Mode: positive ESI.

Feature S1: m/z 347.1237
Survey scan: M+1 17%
84.0810 : 4% C5H10N+, 86.0967 : 3% C5H12N+, 92.0494 : 3% C6H6N+, 138.0549 : 8% C7H8NO2+, 164.0707 : 4% C9H10NO2+, 166.0501 : 9% C8H8NO3+, 182.0813 : 8% C9H12NO3+, 198.0911 : 3% C13H12NO+, 226.0862 : 10% C14H12NO2+, 240.1016 : 3% C15H14NO2+, 241.0975 : 15% C14H13N2O2+, 255.1122 : 3% C15H15N2O2+, 256.0980 : 3%, 268.0970 : 8% C16H14NO3+, 269.0927 : 8% C15H13N2O3+, 283.1075 : 5% C16H15N2O3+, 286.1064 : 4% C16H16NO4+, 287.1028 : 13% C15H15N2O4+, 301.1179 : 12% C16H17N2O4+, 311.1023 : 4% C17H15N2O4+, 319.1298 : 5% C16H19N2O5+, 347.1239 : 100% precursor
Assignment: Likely formula C17H18N2O6 ([M+H]+, ion C17H19N2O6+). Eluted at 6.3 min. Collision energy 30.

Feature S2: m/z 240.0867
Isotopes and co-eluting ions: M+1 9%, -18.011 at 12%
85.0285 : 3%, 106.0651 : 15% C7H8N+, 133.0866 : 2%, 134.0600 : 23% C8H8NO+, 148.0758 : 8% C9H10NO+, 152.0708 : 19% C8H10NO2+, 176.0707 : 3%, 180.0655 : 100% C9H10NO3+, 181.0694 : 4%, 194.0810 : 10% C10H12NO3+, 198.0762 : 9% C9H12NO4+, 222.0764 : 3%, 240.0873 : 3% precursor
Assignment: Ion formula C11H14NO5+; adduct and structure open. Eluted at 6.3 min. Collision energy 30.

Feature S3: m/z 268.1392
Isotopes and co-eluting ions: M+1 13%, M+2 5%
70.0657 : 2%, 73.0289 : 100% C3H5O2+, 74.0322 : 3%, 84.0810 : 4%, 87.0442 : 7% C4H7O2+, 89.0599 : 13% C4H9O2+, 130.0045 : 2%, 133.0858 : 7% C6H13O3+, 166.9051 : 3%, 195.1224 : 26% C8H19O5+, 223.1178 : 10% C9H19O6+, 250.1261 : 2%, 251.1140 : 3%, 268.1365 : 6% precursor
Assignment: Ion formula C10H22NO7+; adduct and structure open. Class: Carboxylic acids and derivatives. Eluted at 6.3 min. Collision energy 30.

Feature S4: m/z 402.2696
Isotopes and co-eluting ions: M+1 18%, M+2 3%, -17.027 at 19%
59.0497 : 8% C3H7O+, 70.0655 : 7%, 72.0812 : 3%, 73.0649 : 2%, 84.0810 : 7%, 86.0965 : 9%, 87.0441 : 16% C4H7O2+, 89.0597 : 100% C4H9O2+, 103.0388 : 3%, 103.0753 : 3%, 107.0699 : 4% C4H11O3+, 116.0702 : 5%, 130.0854 : 3%, 131.0701 : 4% C6H11O3+, 133.0857 : 51% C6H13O3+, 177.1123 : 12% C8H17O4+, 177.1260 : 2%, 221.1385 : 3%, 327.1666 : 3%, 327.2016 : 22% C14H31O8+, 385.2426 : 44% C17H37O9+, 402.2714 : 5% precursor
Assignment: Likely formula C17H36O9 ([M+NH4]+, ion C17H40NO9+). Eluted at 6.4 min. Collision energy 30.
Chance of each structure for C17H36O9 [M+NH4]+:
  0.23 COCCOCCOCCOCCOCCOCCOCCOCCO
  0.06 OCCOCCOCCOCCCOCCOCCOCCOCCO (in silico)
  0.03 OCCOCCOCCCOCCOCCOCCOCCOCCO (in silico)
  0.68 other

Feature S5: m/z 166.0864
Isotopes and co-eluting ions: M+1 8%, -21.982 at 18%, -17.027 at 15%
87.0440 : 3%, 103.0542 : 4% C8H7+, 107.0489 : 2%, 120.0808 : 100% C8H10N+, 121.0843 : 3%, 131.0493 : 3%, 142.9668 : 10%, 142.9785 : 5%, 166.0860 : 5% precursor
Assignment: Ion formula C9H12NO2+; adduct and structure open. Class: Carboxylic acids and derivatives. May be an in-source fragment. Eluted at 6.4 min. Collision energy 30.

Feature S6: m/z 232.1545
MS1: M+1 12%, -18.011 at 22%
62.0606 : 26% C2H8NO+, 72.0813 : 6% C4H10N+, 84.0808 : 6% C5H10N+, 86.0966 : 20% C5H12N+, 97.1011 : 8% C7H13+, 97.1142 : 3%, 101.0232 : 4% C4H5O3+, 124.1118 : 4%, 125.0960 : 4% C8H13O+, 132.1018 : 3%, 160.0755 : 5%, 168.1014 : 3%, 170.1172 : 3%, 174.1275 : 60%, 186.1120 : 4%, 186.1632 : 4%, 196.1329 : 47% C11H18NO2+, 197.1363 : 3%, 214.1101 : 6%, 214.1437 : 100% C11H20NO3+, 215.1473 : 3%
Assignment: Ion formula C11H22NO4+; adduct and structure open. Eluted at 6.4 min. Collision energy 30.

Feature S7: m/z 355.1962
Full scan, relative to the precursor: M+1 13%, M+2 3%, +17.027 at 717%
70.0656 : 8%, 73.0288 : 100% C3H5O2+, 84.0809 : 7%, 86.0966 : 8%, 87.0441 : 4% C4H7O2+, 89.0597 : 97% C4H9O2+, 91.0573 : 4%, 107.0702 : 4%, 130.0857 : 3%, 132.0805 : 4%, 133.0857 : 54% C6H13O3+, 177.1121 : 16% C8H17O4+, 178.0864 : 13%, 194.1171 : 6%, 205.1080 : 4%, 211.1444 : 6%, 212.1282 : 8%, 239.1488 : 3%, 283.1750 : 4%, 309.1804 : 6%, 319.1655 : 9%, 327.2018 : 26% C14H31O8+
Assignment: Likely formula C15H30O9 ([M+H]+, ion C15H31O9+). Eluted at 6.4 min. Collision energy 30.
Chance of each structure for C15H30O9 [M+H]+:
  0.22 O=COCCOCCOCCOCCOCCOCCOCCO (in silico)
  0.78 other

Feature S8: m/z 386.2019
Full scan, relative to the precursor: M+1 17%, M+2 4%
59.0498 : 5% C3H7O+, 70.0658 : 7%, 73.0288 : 100% C3H5O2+, 84.0810 : 8%, 86.0967 : 11%, 87.0441 : 12% C4H7O2+, 89.0598 : 34% C4H9O2+, 90.0631 : 8%, 103.0389 : 32% C4H7O3+, 103.0753 : 4%, 116.0705 : 5%, 133.0858 : 22% C6H13O3+, 134.0891 : 7%, 147.0648 : 5% C6H11O4+, 191.0906 : 4% C8H15O5+, 283.1737 : 4%, 323.1707 : 5% C14H27O8+, 341.1805 : 8% C14H29O9+, 341.2177 : 4%, 351.1645 : 34% C15H27O9+, 369.1754 : 7% C15H29O10+, 386.2026 : 18% precursor
Assignment: Ion formula C15H32NO10+; adduct and structure open. Eluted at 6.4 min. Collision energy 30.

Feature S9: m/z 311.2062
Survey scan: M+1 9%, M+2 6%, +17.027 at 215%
57.0342 : 4% C3H5O+, 59.0497 : 55% C3H7O+, 70.0655 : 5%, 84.0811 : 8%, 85.0284 : 5% C4H5O2+, 86.0965 : 5%, 87.0442 : 16% C4H7O2+, 89.0597 : 100% C4H9O2+, 103.0752 : 3%, 107.0701 : 8% C4H11O3+, 116.0704 : 6%, 117.0911 : 5% C6H13O2+, 128.0357 : 3%, 130.0862 : 4%, 133.0857 : 41% C6H13O3+, 151.0965 : 4% C6H15O4+, 175.0961 : 5%, 177.1122 : 16% C8H17O4+, 195.1225 : 41% C8H19O5+, 197.0406 : 3%, 253.1639 : 12% C11H25O6+, 311.2047 : 16% precursor
Assignment: Likely formula C14H30O7 ([M+H]+, ion C14H31O7+). Eluted at 6.4 min. Collision energy 30.
Chance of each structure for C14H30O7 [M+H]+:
  0.08 CC(O)COC(C)COCCOCCOCCOCCO (in silico)
  0.07 CC(CO)OCC(C)OCCOCCOCCOCCO (in silico)
  0.03 CC(O)COCCOCCOCCOCCOCC(C)O (in silico)
  0.82 other

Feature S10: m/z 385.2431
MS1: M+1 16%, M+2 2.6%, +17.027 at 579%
59.0497 : 7% C3H7O+, 68.0503 : 9%, 70.0655 : 6%, 73.0288 : 27% C3H5O2+, 84.0808 : 5%, 86.0965 : 5%, 87.0441 : 14% C4H7O2+, 89.0597 : 100% C4H9O2+, 103.0390 : 10% C4H7O3+, 103.0755 : 3%, 107.0702 : 3%, 130.0862 : 3%, 131.0700 : 4%, 133.0857 : 62% C6H13O3+, 177.1121 : 15% C8H17O4+, 283.1755 : 3%, 325.1382 : 3%, 327.2014 : 6% C14H31O8+, 341.1806 : 3%, 351.1642 : 9%, 367.2336 : 3%, 385.2437 : 10% precursor
Assignment: Likely formula C17H36O9 ([M+H]+, ion C17H37O9+). Eluted at 6.5 min. Collision energy 30.
Chance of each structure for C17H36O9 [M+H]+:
  0.15 COCCOCCOCCOCCOCCOCCOCCOCCO
  0.08 CC(CO)OCCOCCOCCOCCOCCOCCOCCO (in silico)
  0.05 CC(O)COCCOCCOCCOCCOCCOCCOCCO
  0.03 OCCCOCCOCCOCCOCCOCCOCCOCCO (in silico)
  0.69 other

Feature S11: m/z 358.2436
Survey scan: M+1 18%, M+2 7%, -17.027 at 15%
59.0497 : 92% C3H7O+, 70.0656 : 13%, 72.0813 : 4%, 84.0811 : 8%, 86.0965 : 46%, 87.0442 : 4% C4H7O2+, 89.0597 : 81% C4H9O2+, 103.0753 : 100% C5H11O2+, 116.0706 : 17%, 133.0857 : 53% C6H13O3+, 147.1012 : 38% C7H15O3+, 155.1181 : 7%, 177.1119 : 10% C8H17O4+, 183.1123 : 5%, 200.1391 : 32%, 226.9948 : 8%, 228.1339 : 14%, 253.1642 : 4%, 341.2167 : 84% C15H33O8+, 341.2556 : 5%, 342.2191 : 5%, 358.2442 : 11% precursor
Assignment: Ion formula C15H36NO8+; adduct and structure open. Eluted at 6.5 min. Collision energy 30.

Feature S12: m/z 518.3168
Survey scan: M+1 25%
70.0656 : 13%, 72.0812 : 3%, 84.0809 : 6%, 86.0966 : 7%, 87.0442 : 41% C4H7O2+, 89.0597 : 37% C4H9O2+, 103.0388 : 29% C4H7O3+, 113.0596 : 6% C6H9O2+, 116.0708 : 4%, 131.0698 : 5% C6H11O3+, 133.0856 : 29% C6H13O3+, 147.0651 : 9% C6H11O4+, 175.0968 : 5% C8H15O4+, 177.1120 : 9% C8H17O4+, 191.0913 : 9% C8H15O5+, 207.1220 : 3% C9H19O5+, 219.1232 : 3% C10H19O5+, 299.0616 : 3%, 455.2497 : 19% C20H39O11+, 456.2494 : 4%, 473.2585 : 18% C20H41O12+, 518.3171 : 100% precursor
Assignment: Ion formula C22H48NO12+; adduct and structure open. Eluted at 6.5 min. Collision energy 30.

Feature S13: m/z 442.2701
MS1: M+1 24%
70.0655 : 3%, 72.0812 : 49% C4H10N+, 84.0808 : 2%, 86.0965 : 2%, 100.0757 : 2%, 107.0491 : 19% C7H7O+, 112.1121 : 3%, 149.0599 : 6% C9H9O2+, 205.1336 : 17% C12H17N2O+, 206.1177 : 90% C12H16NO2+, 207.1208 : 6%, 220.1335 : 7% C13H18NO2+, 223.1438 : 3%, 276.2065 : 7% C16H26N3O+, 277.1901 : 4% C16H25N2O2+, 294.2175 : 5% C16H28N3O2+, 425.2435 : 6% C25H33N2O4+, 442.2701 : 100% precursor
Assignment: Likely formula C25H35N3O4 ([M+H]+, ion C25H36N3O4+). Eluted at 6.5 min. Collision energy 30.
Chance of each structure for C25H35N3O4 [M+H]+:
  0.17 NCCCCN(CCCNC(=O)CCc1ccc(O)cc1)C(=O)CCc1ccc(O)cc1 (in silico)
  0.03 O=C(CCc1ccc(O)cc1)NCCCCNCCCNC(=O)CCc1ccc(O)cc1 (in silico)
  0.80 other

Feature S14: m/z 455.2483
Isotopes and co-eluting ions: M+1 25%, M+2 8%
59.0497 : 6% C3H7O+, 68.0553 : 4%, 70.0656 : 6%, 73.0289 : 6% C3H5O2+, 84.0809 : 10%, 86.0965 : 8%, 87.0442 : 49% C4H7O2+, 89.0598 : 98% C4H9O2+, 99.0440 : 4% C5H7O2+, 103.0390 : 100% C4H7O3+, 107.0700 : 5% C4H11O3+, 131.0699 : 15% C6H11O3+, 133.0859 : 55% C6H13O3+, 147.0651 : 18% C6H11O4+, 150.0544 : 5%, 172.7999 : 4%, 175.0966 : 9% C8H15O4+, 177.1117 : 12% C8H17O4+, 191.0913 : 8% C8H15O5+, 235.1177 : 6% C10H19O6+, 295.1793 : 4%, 448.3859 : 5%
Assignment: Ion formula C20H39O11+; adduct and structure open. Eluted at 6.5 min. Collision energy 30.
Chance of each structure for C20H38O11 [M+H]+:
  0.13 O=C1COCCOCCOCCOCCOCCOCCOCCOCCOCCO1 (in silico)
  0.09 COC(=O)CCOCCOCCOCCOCCOCCOCCOCCC(=O)OC
  0.78 other

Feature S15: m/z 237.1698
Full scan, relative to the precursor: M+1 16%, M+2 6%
57.0340 : 5% C3H5O+, 59.0497 : 100% C3H7O+, 67.0547 : 4% C5H7+, 84.0810 : 9%, 87.0440 : 5% C4H7O2+, 95.0854 : 4% C7H11+, 103.0756 : 8% C5H11O2+, 117.0910 : 10% C6H13O2+, 126.9742 : 4%, 131.0854 : 3%, 150.0907 : 6%, 184.0233 : 3%
Assignment: Likely formula C11H24O5 ([M+H]+, ion C11H25O5+). Eluted at 6.5 min. Collision energy 30.

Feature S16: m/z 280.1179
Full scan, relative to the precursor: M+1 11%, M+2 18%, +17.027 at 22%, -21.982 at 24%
70.0657 : 3%, 72.0449 : 8% C3H6NO+, 84.0810 : 6% C5H10N+, 90.0550 : 9% C3H8NO2+, 107.0493 : 7% C7H7O+, 117.0546 : 3%, 117.0694 : 3%, 120.0809 : 3%, 121.0646 : 3%, 123.0439 : 100% C7H7O2+, 131.9741 : 6%, 145.0644 : 5% C10H9O+, 147.0439 : 4%, 149.0233 : 7% C8H5O3+, 149.0596 : 8% C9H9O2+, 149.9846 : 3%, 150.0267 : 6%, 163.0766 : 2%, 191.0700 : 43% C11H11O3+, 238.9994 : 4%, 262.1078 : 15% C14H16NO4+, 280.1186 : 11% precursor
Assignment: Ion formula C14H18NO5+; adduct and structure open. Eluted at 6.5 min. Collision energy 30.

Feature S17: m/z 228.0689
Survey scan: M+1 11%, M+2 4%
68.9196 : 4%, 68.9229 : 5%, 73.0110 : 100% C3H5S+, 84.0807 : 4% C5H10N+, 85.0649 : 7% C5H9O+, 86.0681 : 5%, 86.0967 : 4%, 99.0261 : 4%, 124.0750 : 4% C7H10NO+, 132.0888 : 3%, 145.0317 : 80% C6H9O2S+, 150.0994 : 5%, 154.0502 : 2%, 156.0655 : 9% C7H10NO3+, 168.1095 : 3%, 171.1101 : 2%, 182.0626 : 2%, 192.1096 : 7%, 210.1208 : 5%, 228.0683 : 2% precursor
Assignment: Tentative composition C10H14NO3S+. Eluted at 6.6 min. Collision energy 30.

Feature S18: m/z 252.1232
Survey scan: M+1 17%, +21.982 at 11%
59.0498 : 5%, 68.9162 : 3%, 68.9196 : 8%, 70.0658 : 3%, 71.0496 : 5% C4H7O+, 84.0810 : 6%, 84.9686 : 3%, 85.0286 : 4%, 91.0539 : 3% C7H7+ benzyl/tropylium, 98.9841 : 19%, 119.0495 : 4% C8H7O+, 120.0809 : 6% C8H10N+ phenylalanine immonium, 123.0442 : 7% C7H7O2+, 135.9612 : 3%, 136.0756 : 100% C8H10NO+ tyrosine immonium, 137.0797 : 4%, 141.9861 : 3%, 144.0808 : 5%, 147.0445 : 8% C9H7O2+, 165.0547 : 35% C9H9O3+, 182.0811 : 60% C9H12NO3+, 206.1177 : 8% C12H16NO2+
Assignment: Level 2: Tyr-C4:0 | C13H17NO4 | [M+H]+ | CCCC(=O)NC(Cc1ccc(O)cc1)C(=O)O. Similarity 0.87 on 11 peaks. Eluted at 6.6 min. Collision energy 30.

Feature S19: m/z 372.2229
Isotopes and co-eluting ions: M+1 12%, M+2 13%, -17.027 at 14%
59.0497 : 24% C3H7O+, 70.0656 : 6%, 73.0288 : 61% C3H5O2+, 84.0445 : 8%, 84.0810 : 10%, 86.0965 : 27%, 87.0443 : 10% C4H7O2+, 89.0597 : 100% C4H9O2+, 91.0573 : 7%, 103.0392 : 6% C4H7O3+, 117.0545 : 81% C5H9O3+, 132.1021 : 12%, 133.0858 : 51% C6H13O3+, 161.0807 : 7% C7H13O4+, 177.1121 : 18% C8H17O4+, 196.1440 : 7%, 205.1075 : 6%, 229.0104 : 9%, 327.2018 : 40% C14H31O8+, 355.1956 : 62% C15H31O9+, 355.2340 : 8%, 372.2244 : 15% precursor
Assignment: Tentative composition C15H34NO9+. Eluted at 6.6 min. Collision energy 30.

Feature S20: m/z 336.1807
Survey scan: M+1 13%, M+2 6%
70.0658 : 6% C4H8N+, 84.0809 : 32% C5H10N+, 86.0967 : 8% C5H12N+, 98.0600 : 23% C5H8NO+, 102.0914 : 68% C5H12NO+, 123.0440 : 8% C7H7O2+, 124.0756 : 5% C7H10NO+, 125.0599 : 7% C7H9O2+, 137.0595 : 4% C8H9O2+, 157.0652 : 5% C11H9O+, 161.0599 : 4% C10H9O2+, 166.1225 : 10% C10H16NO+, 171.0805 : 11% C12H11O+, 173.0599 : 9% C11H9O2+, 175.0754 : 32% C11H11O2+, 181.0638 : 4% C13H9O+, 189.0908 : 32% C12H13O2+, 199.0757 : 7%, 217.0857 : 15% C13H13O3+, 251.1761 : 8%, 318.1706 : 24% C18H24NO4+, 336.1809 : 100% precursor
Assignment: Tentative composition C18H26NO5+. Eluted at 6.6 min. Collision energy 30.

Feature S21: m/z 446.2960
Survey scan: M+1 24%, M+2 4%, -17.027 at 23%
59.0497 : 8% C3H7O+, 70.0657 : 4%, 84.0809 : 8%, 86.0966 : 7%, 87.0441 : 13% C4H7O2+, 89.0597 : 100% C4H9O2+, 91.0573 : 5%, 103.0746 : 3%, 116.0705 : 5%, 120.0810 : 3%, 130.0862 : 4%, 131.0698 : 4% C6H11O3+, 133.0858 : 50% C6H13O3+, 149.0232 : 5% C8H5O3+, 175.0967 : 5% C8H15O4+, 177.1124 : 18% C8H17O4+, 360.0283 : 5%, 371.2260 : 21% C16H35O9+, 408.3271 : 3%, 411.2589 : 3%, 429.2699 : 37% C19H41O10+, 446.2943 : 10% precursor
Assignment: Likely formula C19H40O10 ([M+NH4]+, ion C19H44NO10+). Eluted at 6.7 min. Collision energy 30.
Chance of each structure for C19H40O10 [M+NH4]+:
  0.27 CC(O)COCCOCCOCCOCCOCCOCCOCCOCCO
  0.09 CC(CO)OCCOCCOCCOCCOCCOCCOCCOCCO (in silico)
  0.07 nonaethylene glycol monomethyl ether, COCCOCCOCCOCCOCCOCCOCCOCCOCCO
  0.04 OCCCOCCOCCOCCOCCOCCOCCOCCOCCO (in silico)
  0.53 other

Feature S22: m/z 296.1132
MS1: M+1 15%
59.0497 : 4% C3H7O+, 70.0656 : 3% C4H8N+, 84.0808 : 6% C5H10N+, 86.0964 : 3%, 100.0756 : 12%, 101.0595 : 4%, 116.0702 : 5% C5H10NO2+, 120.0809 : 11%, 133.0860 : 3%, 153.1023 : 5%, 190.0865 : 10% C11H12NO2+, 204.1041 : 4%, 218.0812 : 65% C12H12NO3+, 219.0839 : 4%, 232.0969 : 16% C13H14NO3+, 236.0917 : 48% C12H14NO4+, 250.1067 : 6% C13H16NO4+, 260.0916 : 29% C14H14NO4+, 278.1026 : 64% C14H16NO5+, 279.1064 : 6%, 296.1133 : 100% precursor
Assignment: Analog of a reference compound (CC(O)CNC(CC(=O)O)C(=O)O); mass difference +104.0262, +C7H4O. So [M+H]+ of C14H17NO6. The formula is firmer than the structure. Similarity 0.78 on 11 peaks. Eluted at 6.7 min. Collision energy 30.

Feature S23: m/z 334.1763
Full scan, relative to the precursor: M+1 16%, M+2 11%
70.0658 : 9% C4H8N+, 84.0811 : 6% C5H10N+, 86.0966 : 50% C5H12N+, 112.0756 : 4% C6H10NO+, 116.0708 : 5% C5H10NO2+, 120.0810 : 5% C8H10N+, 124.0758 : 5% C7H10NO+, 130.0651 : 15% C9H8N+, 132.0446 : 4% C8H6NO+, 157.0762 : 11% C10H9N2+, 158.0602 : 16% C10H8NO+, 159.0904 : 6%, 175.0865 : 54% C10H11N2O+, 183.9620 : 3%, 203.0814 : 19% C11H11N2O2+, 204.0663 : 4% C11H10NO3+, 221.0921 : 100% C11H13N2O3+, 221.1137 : 4%, 228.9292 : 4%, 299.1400 : 4%, 316.1625 : 17%, 334.1749 : 24% precursor
Assignment: Likely formula C17H23N3O4 ([M+H]+, ion C17H24N3O4+). Eluted at 6.7 min. Collision energy 30.
Chance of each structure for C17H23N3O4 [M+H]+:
  0.11 CC(C)CC(N)C(=O)NC(CC1C(=O)Nc2ccccc21)C(=O)O (in silico)
  0.89 other

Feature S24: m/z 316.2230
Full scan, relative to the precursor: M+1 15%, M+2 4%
61.9387 : 3%, 70.0658 : 3%, 84.0808 : 16% C5H10N+, 86.0965 : 100% C5H12N+, 107.0490 : 8% C7H7O+, 123.0438 : 16% C7H7O2+, 132.1017 : 9% C6H14NO2+, 136.0756 : 37% C8H10NO+, 144.0802 : 4%, 157.1337 : 71% C8H17N2O+, 158.1364 : 3%, 165.0545 : 9% C9H9O3+, 181.0493 : 6%, 182.0813 : 21%, 185.1283 : 49% C9H17N2O2+, 270.1115 : 6%, 271.1467 : 4%
Assignment: Likely formula C15H29N3O4 ([M+H]+, ion C15H30N3O4+). Eluted at 6.7 min. Collision energy 30.
Chance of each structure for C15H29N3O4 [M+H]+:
  0.08 Ala-Ile-Ile, CCC(C)C(NC(=O)C(NC(=O)C(C)N)C(C)CC)C(=O)O
  0.06 Ala-Ile-Leu, CCC(C)C(NC(=O)C(C)N)C(=O)NC(CC(C)C)C(=O)O
  0.05 Ala-Leu-Ile, CCC(C)C(NC(=O)C(CC(C)C)NC(=O)C(C)N)C(=O)O
  0.03 Ala-Leu-Leu, CC(C)CC(NC(=O)C(CC(C)C)NC(=O)C(C)N)C(=O)O
  0.78 other

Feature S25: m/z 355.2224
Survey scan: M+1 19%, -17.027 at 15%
56.0500 : 4% C3H6N+, 59.0497 : 9% C3H7O+, 73.0288 : 4% C3H5O2+, 82.0653 : 43% C5H8N+, 84.0442 : 5% C4H6NO+, 84.0809 : 72% C5H10N+, 85.0843 : 4%, 86.0965 : 5% C5H12N+, 87.0441 : 22% C4H7O2+, 89.0596 : 32%, 98.0599 : 13% C5H8NO+, 116.0702 : 7% C5H10NO2+, 130.0863 : 18% C6H12NO2+, 133.0857 : 22%, 208.1334 : 5% C12H18NO2+, 210.1478 : 5% C12H20NO2+, 239.1491 : 7%, 274.1802 : 5% C17H24NO2+, 291.2067 : 15% C17H27N2O2+, 309.2177 : 25% C17H29N2O3+, 319.1277 : 4%, 355.2227 : 100% precursor
Assignment: Ion formula C18H31N2O5+; adduct and structure open. Eluted at 6.8 min. Collision energy 30.

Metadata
Instrument: Thermo Scientific Q Exactive Plus
Accession: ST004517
